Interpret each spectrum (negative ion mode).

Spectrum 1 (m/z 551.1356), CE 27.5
strong (>30%): 255.0665 [C15H11O4-] 283.0614 [C16H11O5-] 295.0615 [C17H11O5-] 551.1360 [C32H23O9- (precursor)]
medium (5-30%): 183.0454 [C12H7O2-] 195.0814 [C14H11O-] 223.0766 [C15H11O2-] 239.0708 [C15H11O3-] 267.0662 [C16H11O4-]
weak (<5%): 78.9591 96.9598 225.0567
Best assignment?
Ion formula C32H23O9-; adduct and structure open.

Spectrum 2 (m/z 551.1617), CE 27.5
strong (>30%): 191.0562 [C7H11O6-]
medium (5-30%): 197.0456 [C9H9O5-] 359.0984 [C15H19O10-]
weak (<5%): 72.9930 85.0294 131.0461 179.0350 209.0680
Identity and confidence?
Ion formula C22H31O16-; adduct and structure open.

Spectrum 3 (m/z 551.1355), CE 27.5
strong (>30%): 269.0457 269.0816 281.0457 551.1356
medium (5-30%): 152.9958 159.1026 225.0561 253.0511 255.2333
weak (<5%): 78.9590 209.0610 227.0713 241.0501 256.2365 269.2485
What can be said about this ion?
No confident match or formula.

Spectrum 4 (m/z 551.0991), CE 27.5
strong (>30%): 269.0459 [C15H9O5-] 281.0460 [C16H9O5-] 551.0974 [C31H19O10- (precursor)]
medium (5-30%): 209.0609 [C14H9O2-] 225.0563 [C14H9O3-] 253.0511 [C15H9O4-]
weak (<5%): 181.0672 183.0455 [C12H7O2-] 269.0787
What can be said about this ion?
Ion formula C31H19O10-; adduct and structure open.

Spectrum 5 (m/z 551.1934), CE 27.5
strong (>30%): 150.0321 [C8H6O3-•] 165.0557 [C9H9O3-] 503.1722 [C29H27O8- loss of CH4O2] 551.1934 [C30H31O10- (precursor)]
medium (5-30%): 123.0449 [C7H7O2-] 149.0242 [C8H5O3-] 175.0404 [C10H7O3-] 177.0556 [C10H9O3-] 178.0274 [C9H6O4-•] 190.0635 [C11H10O3-•] 193.0506 [C10H9O4-] 195.0663 [C10H11O4-] 293.0825 [C18H13O4-] 295.0611 [C17H11O5-] 307.0624 [C18H11O5-] 309.0780 [C18H13O5-] 310.0846 [C18H14O5-•] 322.0847 [C19H14O5-•] 324.0995 [C19H16O5-•] 325.1083 [C19H17O5-] 337.1078 [C20H17O5-] 473.1638
Identity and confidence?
Likely formula C30H32O10 ([M-H]-, ion C30H31O10-).

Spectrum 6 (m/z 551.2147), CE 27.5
strong (>30%): 59.0138 [C2H3O2-] 71.0138 [C3H3O2-] 89.0244 [C3H5O3-] 119.0349 [C4H7O4-] 551.2153 [C27H35O12- (precursor)]
medium (5-30%): 85.0295 [C4H5O2-] 101.0245 [C4H5O3-] 113.0245 [C5H5O3-] 143.0349 [C6H7O4-] 161.0456 179.0564 [C6H11O6-] 220.0742 235.0979 311.0939 326.1158 371.1503 [C21H23O6-]
weak (<5%): 175.0400 190.0647 202.0637 205.0512 341.1021 389.1249
Best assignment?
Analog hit: a known compound | CC(C)=CCc1cc(OC2OC(CO)C(O)C(O)C2O)cc(CC=C(C)C)c1C(O)C(=O)O | [M-H]- | delta +86.0004 | +C3H2O3. Ion C27H35O12-, neutral C27H36O12. The link is tentative. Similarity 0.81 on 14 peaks.

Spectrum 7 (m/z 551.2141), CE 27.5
strong (>30%): 59.0138 [C2H3O2-] 89.0244 [C3H5O3-] 341.1032 [C19H17O6-] 371.1503 [C21H23O6-]
medium (5-30%): 71.0138 [C3H3O2-] 101.0244 [C4H5O3-] 113.0242 [C5H5O3-] 119.0351 [C4H7O4-] 150.0322 160.0164 164.0484 165.0553 [C9H9O3-] 179.0569 [C6H11O6-] 190.0270 [C10H6O4-•] 205.0507 [C11H9O4-] 285.1131 [C17H17O4-] 311.0935 [C18H15O5-] 324.1007 325.1088 [C19H17O5-] 326.0798 356.1270 [C20H20O6-•] 533.1684
Annotation?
Likely formula C27H36O12 ([M-H]-, ion C27H35O12-).

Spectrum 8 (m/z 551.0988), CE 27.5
strong (>30%): 385.0724 [C23H13O6-] 399.0878 [C24H15O6-] 551.0994 [C31H19O10- (precursor)]
medium (5-30%): 78.9591 151.0037 165.0188 [C8H5O4-] 239.0355 269.0452 [C15H9O5-] 355.0617 384.0648 398.0810 [C24H14O6-•] 479.1135 [C29H19O7- loss of C2O3] 507.1069 [C30H19O8- loss of CO2] 523.1034 [C30H19O9- loss of CO]
weak (<5%): 107.0135 121.0295 253.0520 283.0606 284.0850 311.0713 325.0850 339.0674
What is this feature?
Likely formula C31H20O10 ([M-H]-, ion C31H19O10-).

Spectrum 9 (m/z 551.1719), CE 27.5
strong (>30%): 269.0821 [C16H13O4-] 551.1731 [C33H27O8- (precursor)]
medium (5-30%): 177.0193 [C9H5O4-] 281.0819 [C17H13O4-]
weak (<5%): 165.0188 227.0717 239.0712
Identity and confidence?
Likely formula C33H28O8 ([M-H]-, ion C33H27O8-).
Possible structures for C33H28O8 [M-H]- (probability): 0.12 Cc1c(O)c(Cc2c(O)c(C)c3c(c2O)C(=O)CC(c2ccccc2)O3)c(O)c2c1OC(c1ccccc1)CC2=O; 0.10 Cc1c(O)c(Cc2c(O)c(C)c(O)c3c2OC(c2ccccc2)CC3=O)c2c(c1O)C(=O)CC(c1ccccc1)O2; 0.04 COc1cc(O)c(Cc2c(O)cc(OC)c(C(=O)C=Cc3ccccc3)c2O)c(O)c1C(=O)C=Cc1ccccc1; 0.74 not listed

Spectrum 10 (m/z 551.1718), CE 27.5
strong (>30%): 269.0820 [C16H13O4-] 551.1742 [C33H27O8- (precursor)]
medium (5-30%): 254.0594 269.0476 281.0818 [C17H13O4-]
weak (<5%): 139.0394 165.0188 [C8H5O4-] 177.0186 225.0915 226.0640 227.0713 253.0497 281.0461
Best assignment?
Ion formula C33H27O8-; adduct and structure open.

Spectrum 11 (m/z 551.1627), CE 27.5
strong (>30%): 191.0563 [C7H11O6-]
medium (5-30%): 197.0457 [C9H9O5-] 359.0990 [C15H19O10-]
weak (<5%): 72.9930 85.0294 179.0350
Annotation?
Ion formula C22H31O16-; adduct and structure open.

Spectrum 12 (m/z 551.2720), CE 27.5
strong (>30%): 551.2715 [C25H43O13- (precursor)]
medium (5-30%): 59.0138 [C2H3O2-] 71.0138 [C3H3O2-] 73.0295 [C3H5O2-] 85.0294 [C4H5O2-] 89.0244 [C3H5O3-] 101.0245 [C4H5O3-] 113.0244 [C5H5O3-] 161.0457 [C6H9O5-]
weak (<5%): 83.0139 [C4H3O2-] 87.0088 [C3H3O3-] 95.0138 [C5H3O2-] 97.0298 [C5H5O2-] 99.0085 [C4H3O3-] 111.0089 119.0350 [C4H7O4-] 125.0242 [C6H5O3-] 131.0347 [C5H7O4-] 143.0346 [C6H7O4-] 179.0569 285.0884 541.6976
Identity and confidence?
Likely formula C25H44O13 ([M-H]-, ion C25H43O13-).

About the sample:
Organism listed for the study: Coptis chinensis
Instrument: Q Exactive
Title: Reference metabolome of Coptis chinensis, several tissues, redundant spectra removed
